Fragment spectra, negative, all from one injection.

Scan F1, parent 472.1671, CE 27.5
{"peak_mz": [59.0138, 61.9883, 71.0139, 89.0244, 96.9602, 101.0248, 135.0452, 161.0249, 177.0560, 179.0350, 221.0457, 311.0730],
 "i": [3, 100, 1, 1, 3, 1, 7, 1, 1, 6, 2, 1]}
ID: Level 4: C17H30NO14-.
Peak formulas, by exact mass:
- 135.0452 = C8H7O2-
- 179.0350 = C9H7O4-

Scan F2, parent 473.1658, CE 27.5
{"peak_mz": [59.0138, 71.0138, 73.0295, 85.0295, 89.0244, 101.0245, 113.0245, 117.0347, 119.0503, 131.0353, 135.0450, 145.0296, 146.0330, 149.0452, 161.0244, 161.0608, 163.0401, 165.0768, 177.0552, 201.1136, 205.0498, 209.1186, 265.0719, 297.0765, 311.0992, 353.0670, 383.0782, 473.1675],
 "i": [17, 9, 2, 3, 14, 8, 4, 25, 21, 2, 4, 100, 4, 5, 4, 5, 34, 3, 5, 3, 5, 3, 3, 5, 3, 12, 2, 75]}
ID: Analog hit: Glucopyranoside, beta-L-fructofuranosyl 6-O-[(2E)-3-(4-hydroxyphenyl)-1-oxo-2-propen-1-yl]- | O=C(C=Cc1ccc(O)cc1)OCC1OC(OC2(CO)OC(CO)C(O)C2O)C(O)C(O)C1O | [M-H]- | delta -13.9793 | +H2 -O. Likely C21H30O12, observed as [M-H]-. Suggests a carbonyl reduced to CH2. Treat the relationship as a lead only. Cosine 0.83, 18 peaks.
Peak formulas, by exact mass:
- 59.0138 = C2H3O2-
- 71.0138 = C3H3O2-
- 73.0295 = C3H5O2-
- 85.0295 = C4H5O2-
- 89.0244 = C3H5O3-
- 101.0245 = C4H5O3-
- 113.0245 = C5H5O3-
- 117.0347 = C8H5O-
- 119.0503 = C8H7O-
- 145.0296 = C9H5O2-
- 161.0608 = C10H9O2-
- 163.0401 = C9H7O3-
- 165.0768 = C6H13O5-
- 177.0552 = C10H9O3-
- 265.0719 = C13H13O6-
- 473.1675 = C21H29O12- precursor

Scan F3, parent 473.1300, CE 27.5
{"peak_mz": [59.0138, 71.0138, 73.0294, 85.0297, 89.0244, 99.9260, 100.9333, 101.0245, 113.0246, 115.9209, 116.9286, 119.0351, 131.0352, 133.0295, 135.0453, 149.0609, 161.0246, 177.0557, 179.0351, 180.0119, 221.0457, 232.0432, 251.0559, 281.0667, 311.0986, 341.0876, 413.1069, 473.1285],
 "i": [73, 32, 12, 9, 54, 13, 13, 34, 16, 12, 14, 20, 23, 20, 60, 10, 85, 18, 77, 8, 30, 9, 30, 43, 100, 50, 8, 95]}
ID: Ion C20H25O13-, likely [M-H]- of C20H26O13; structure open.
Peak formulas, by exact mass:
- 59.0138 = C2H3O2-
- 71.0138 = C3H3O2-
- 73.0294 = C3H5O2-
- 85.0297 = C4H5O2-
- 89.0244 = C3H5O3-
- 101.0245 = C4H5O3-
- 113.0246 = C5H5O3-
- 119.0351 = C4H7O4-
- 131.0352 = C5H7O4-
- 133.0295 = C8H5O2-
- 135.0453 = C8H7O2-
- 149.0609 = C9H9O2-
- 161.0246 = C9H5O3-
- 177.0557 = C10H9O3-
- 179.0351 = C9H7O4-
- 221.0457 = C11H9O5-
- 251.0559 = C12H11O6-
- 281.0667 = C13H13O7-
- 311.0986 = C11H19O10-
- 341.0876 = C15H17O9-
- 473.1285 = C20H25O13- precursor

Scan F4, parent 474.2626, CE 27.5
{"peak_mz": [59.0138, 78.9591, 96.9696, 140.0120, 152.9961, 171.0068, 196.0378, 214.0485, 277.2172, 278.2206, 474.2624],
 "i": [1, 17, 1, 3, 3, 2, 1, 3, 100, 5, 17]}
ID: [M-H]- of LPE 18:3, C23H42NO7P (rule-based lipid annotation).
Peak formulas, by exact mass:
- 78.9591 = O3P-
- 277.2172 = C18H29O2-
- 474.2624 = C23H41NO7P- precursor

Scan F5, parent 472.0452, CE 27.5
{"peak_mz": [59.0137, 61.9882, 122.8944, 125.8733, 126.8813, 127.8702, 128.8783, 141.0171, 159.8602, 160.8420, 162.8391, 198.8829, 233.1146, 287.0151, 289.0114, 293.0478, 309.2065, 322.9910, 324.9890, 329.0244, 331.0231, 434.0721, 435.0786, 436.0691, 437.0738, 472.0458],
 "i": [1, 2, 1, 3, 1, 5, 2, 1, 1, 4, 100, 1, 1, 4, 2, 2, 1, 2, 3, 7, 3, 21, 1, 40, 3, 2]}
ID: Unknown.

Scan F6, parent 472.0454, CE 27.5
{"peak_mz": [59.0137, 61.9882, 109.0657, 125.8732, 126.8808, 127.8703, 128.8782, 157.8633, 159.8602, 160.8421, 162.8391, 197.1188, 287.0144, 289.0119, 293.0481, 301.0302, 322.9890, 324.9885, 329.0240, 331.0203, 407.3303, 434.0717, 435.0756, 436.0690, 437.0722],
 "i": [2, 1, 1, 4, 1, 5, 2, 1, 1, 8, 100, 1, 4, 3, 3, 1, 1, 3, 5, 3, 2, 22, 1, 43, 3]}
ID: Unknown.

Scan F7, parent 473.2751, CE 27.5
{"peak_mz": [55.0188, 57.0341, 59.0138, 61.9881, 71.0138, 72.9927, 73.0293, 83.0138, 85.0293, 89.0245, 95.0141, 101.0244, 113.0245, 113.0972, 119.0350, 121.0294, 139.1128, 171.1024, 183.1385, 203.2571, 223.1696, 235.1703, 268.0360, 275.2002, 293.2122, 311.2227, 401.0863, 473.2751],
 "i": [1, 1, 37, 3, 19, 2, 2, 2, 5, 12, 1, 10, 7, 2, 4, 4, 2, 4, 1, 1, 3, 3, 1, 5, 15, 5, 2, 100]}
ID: Ion C24H41O9-, likely [M-H]- of C24H42O9; structure open.
Peak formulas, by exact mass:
- 59.0138 = C2H3O2-
- 71.0138 = C3H3O2-
- 72.9927 = C2HO3-
- 73.0293 = C3H5O2-
- 83.0138 = C4H3O2-
- 85.0293 = C4H5O2-
- 89.0245 = C3H5O3-
- 101.0244 = C4H5O3-
- 113.0245 = C5H5O3-
- 113.0972 = C7H13O-
- 119.0350 = C4H7O4-
- 121.0294 = C7H5O2-
- 139.1128 = C9H15O-
- 171.1024 = C9H15O3-
- 183.1385 = C11H19O2-
- 235.1703 = C15H23O2-
- 293.2122 = C18H29O3-
- 311.2227 = C18H31O4-
- 473.2751 = C24H41O9- precursor

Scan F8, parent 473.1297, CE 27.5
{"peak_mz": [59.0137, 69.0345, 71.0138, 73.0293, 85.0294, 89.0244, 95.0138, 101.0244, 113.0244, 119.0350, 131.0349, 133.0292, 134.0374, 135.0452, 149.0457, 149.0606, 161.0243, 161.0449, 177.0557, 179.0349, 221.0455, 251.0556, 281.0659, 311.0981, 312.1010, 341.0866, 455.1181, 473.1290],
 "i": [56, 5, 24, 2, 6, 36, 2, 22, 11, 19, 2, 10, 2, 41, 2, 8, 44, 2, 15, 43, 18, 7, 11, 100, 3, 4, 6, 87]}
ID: The ion is C20H25O13-.
Peak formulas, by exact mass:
- 59.0137 = C2H3O2-
- 69.0345 = C4H5O-
- 71.0138 = C3H3O2-
- 85.0294 = C4H5O2-
- 89.0244 = C3H5O3-
- 101.0244 = C4H5O3-
- 113.0244 = C5H5O3-
- 119.0350 = C4H7O4-
- 133.0292 = C8H5O2-
- 135.0452 = C8H7O2-
- 149.0606 = C9H9O2-
- 161.0243 = C9H5O3-
- 177.0557 = C10H9O3-
- 179.0349 = C9H7O4-
- 221.0455 = C11H9O5-
- 311.0981 = C11H19O10-
- 473.1290 = C20H25O13- precursor
